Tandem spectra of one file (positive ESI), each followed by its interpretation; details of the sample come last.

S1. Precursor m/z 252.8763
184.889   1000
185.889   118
No confident match or formula. tR 6.6 min.

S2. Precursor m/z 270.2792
57.070   218 = C4H9+
67.055   48 = C5H7+
71.086   248 = C5H11+
91.889   44
95.085   65 = C7H11+
97.065   53 = C6H9O+
99.081   43 = C6H11O+
109.101   51 = C8H13+
111.044   71
124.087   43
134.019   57
135.003   204
158.154   380 = C9H20NO+
167.107   59
184.889   276
219.925   41
230.140   66
254.210   55
270.279   1000 = C17H36NO+ (precursor)
C17H36NO+; most likely C17H35NO as [M+H]+. No structure assigned. tR 6.6 min.
Ranked candidates for C17H35NO [M+H]+: N-octylnonanamide, CCCCCCCCNC(=O)CCCCCCCC: 14%; N,N-bis(2-ethylhexyl)formamide, CCCCC(CC)CN(C=O)CC(CC)CCCC: 12%; N,N-dioctylformamide, CCCCCCCCN(C=O)CCCCCCCC: 4%; 7-methyl-N-octyloctanamide, CCCCCCCCNC(=O)CCCCCC(C)C: 4%; none of these: 66%

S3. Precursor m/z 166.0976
59.061   54 = C2H7N2+
83.061   129 = C4H7N2+ (loss of C4H5NO)
84.960   104
107.060   96 = C6H7N2+ (loss of C2H5NO)
109.076   52 = C6H9N2+ (loss of C2H3NO)
122.071   60 = C6H8N3+ (loss of C2H4O)
124.087   1000 = C6H10N3+ (loss of C2H2O)
125.071   151 = C6H9N2O+ (loss of C2H3N)
125.082   208
125.090   66
148.087   170 = C8H10N3+ (loss of H2O)
150.103   67
166.098   448 = C8H12N3O+ (precursor)
C8H12N3O+; most likely C8H11N3O as [M+H]+. No structure assigned. tR 6.7 min.
Ranked candidates for C8H11N3O [M+H]+: N-(2,5-dimethylpyrimidin-4-yl)acetamide, CC(=O)Nc1nc(C)ncc1C (in silico): 9%; CC(=O)Nc1cnc(C)nc1C (in silico): 4%; CC(=O)Nc1nc(C)cnc1C (in silico): 4%; none of these: 83%

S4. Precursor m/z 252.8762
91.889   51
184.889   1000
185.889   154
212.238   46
Not annotated. tR 6.8 min.

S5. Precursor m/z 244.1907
55.055   347 = C4H7+
57.070   161 = C4H9+
67.055   246 = C5H7+
69.070   407 = C5H9+
79.054   109 = C6H7+
81.070   830 = C6H9+
83.086   829 = C6H11+
93.070   260 = C7H9+
95.085   469 = C7H11+
97.065   231 = C6H9O+
97.101   712 = C7H13+
107.086   507 = C8H11+
107.967   148
111.080   223 = C7H11O+
121.101   456 = C9H13+
125.096   131 = C8H13O+
133.101   137
162.907   117
163.148   1000 = C12H19+ (loss of CH7NO3)
164.151   130
173.133   156 = C13H17+ (loss of H9NO3)
180.175   290 = C12H22N+ (loss of CH2O2 + H2O)
181.159   713 = C12H21O+ (loss of CH5NO2)
198.186   115 = C12H24NO+ (loss of CH2O2)
209.154   144 = C13H21O2+ (loss of H2O + NH3)
226.180   888 = C13H24NO2+ (loss of H2O)
227.183   127
244.190   148 = C13H26NO3+ (precursor)
Level 3: related to the [M+H]+ ion of Brassylic acid, O=C(O)CCCCCCCCCCCC(=O)O, with +HN -O (-0.9840 Da). Likely C13H25NO3, observed as [M+H]+. Reads as O replaced by NH (such as acid to amide). The formula is firmer than the structure. tR 6.9 min.

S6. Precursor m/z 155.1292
58.066   76 = C3H8N+ (loss of C4H7N3)
69.045   84 = C3H5N2+ (loss of C4H10N2)
70.065   64 = C4H8N+ (loss of C3H7N3)
72.081   188 = C4H10N+ (loss of C3H5N3)
84.056   53 = C3H6N3+ (loss of C4H9N)
95.086   71
97.065   84
97.076   113 = C5H9N2+ (loss of C2H6N2)
98.071   60 = C4H8N3+ (loss of C3H7N)
98.096   48 = C6H12N+ (loss of CH3N3)
110.071   1000 = C5H8N3+ (loss of C2H7N)
111.092   72 = C6H11N2+ (loss of CH4N2)
112.087   178 = C5H10N3+ (loss of C2H5N)
113.071   47
113.107   108 = C6H13N2+ (loss of CH2N2)
114.103   414 = C5H12N3+ (loss of C2H3N)
138.103   59 = C7H12N3+ (loss of NH3)
155.129   519 = C7H15N4+ (precursor)
Composition C7H15N4+; not identified further. tR 7.0 min.

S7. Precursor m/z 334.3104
55.055   44 = C4H7+
57.070   100 = C4H9+
67.055   88 = C5H7+
69.070   72 = C5H9+
74.097   30 = C4H12N+
79.054   25 = C6H7+
81.034   26 = C5H5O+
81.070   103 = C6H9+
83.086   33 = C6H11+
90.977   23
93.070   24 = C7H9+
95.049   15 = C6H7O+
95.086   111 = C7H11+
97.065   38 = C6H9O+
97.101   25 = C7H13+
101.060   20
107.086   16 = C8H11+
109.101   68 = C8H13+
111.080   16 = C7H11O+
113.060   18
115.076   25
121.101   23 = C9H13+
123.081   25 = C8H11O+
123.117   20 = C9H15+
135.117   25 = C10H15+
166.123   17 = C10H16NO+
261.222   17 = C18H29O+ (loss of C4H11N)
334.310   1000 = C22H40NO+ (precursor)
Composition C22H40NO+; not identified further. tR 7.0 min.

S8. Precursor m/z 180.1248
56.050   183 = C3H6N+
59.061   183 = C2H7N2+
70.065   251 = C4H8N+
81.045   256 = C4H5N2+ (loss of C4H9N3)
83.061   164 = C4H7N2+ (loss of C4H7N3)
95.060   363 = C5H7N2+ (loss of C3H7N3)
97.076   425 = C5H9N2+ (loss of C3H5N3)
98.071   164 = C4H8N3+ (loss of C4H6N2)
109.076   193 = C6H9N2+ (loss of C2H5N3)
110.071   216 = C5H8N3+ (loss of C3H6N2)
111.092   174 = C6H11N2+ (loss of C2H3N3)
112.087   311 = C5H10N3+ (loss of C3H4N2)
116.972   578
121.076   160 = C7H9N2+ (loss of CH5N3)
122.072   464 = C6H8N3+ (loss of C2H6N2)
123.081   229
123.092   277 = C7H11N2+ (loss of CH3N3)
124.087   188 = C6H10N3+ (loss of C2H4N2)
136.088   216 = C7H10N3+ (loss of CH4N2)
137.082   1000 = C6H9N4+ (loss of C2H5N)
138.086   238
138.103   514 = C7H12N3+ (loss of CH2N2)
139.062   192
139.098   500 = C6H11N4+ (loss of C2H3N)
139.988   460
163.098   158 = C8H11N4+ (loss of NH3)
164.118   362
180.125   347 = C8H14N5+ (precursor)
Composition C8H14N5+; not identified further. tR 8.1 min.

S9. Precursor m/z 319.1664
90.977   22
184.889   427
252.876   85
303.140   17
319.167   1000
Not annotated. tR 8.2 min.

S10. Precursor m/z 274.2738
57.070   18 = C4H9+
70.065   39
71.086   25 = C5H11+
88.076   104
106.086   85
124.087   60
140.068   69
152.082   22
202.130   21
256.263   44 = C16H34NO+ (loss of H2O)
256.877   24
274.274   1000 = C16H36NO2+ (precursor)
Composition C16H36NO2+; not identified further. tR 8.3 min.

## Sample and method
Source: Homo sapiens
Acquired on: Q Exactive
Preparation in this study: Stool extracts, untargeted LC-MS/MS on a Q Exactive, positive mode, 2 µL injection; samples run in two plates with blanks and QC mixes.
Sample metadata: method: positive mode, Q Exactive; clinical group: schizophrenia; material: stool
Project: Schizophrenia and aging study
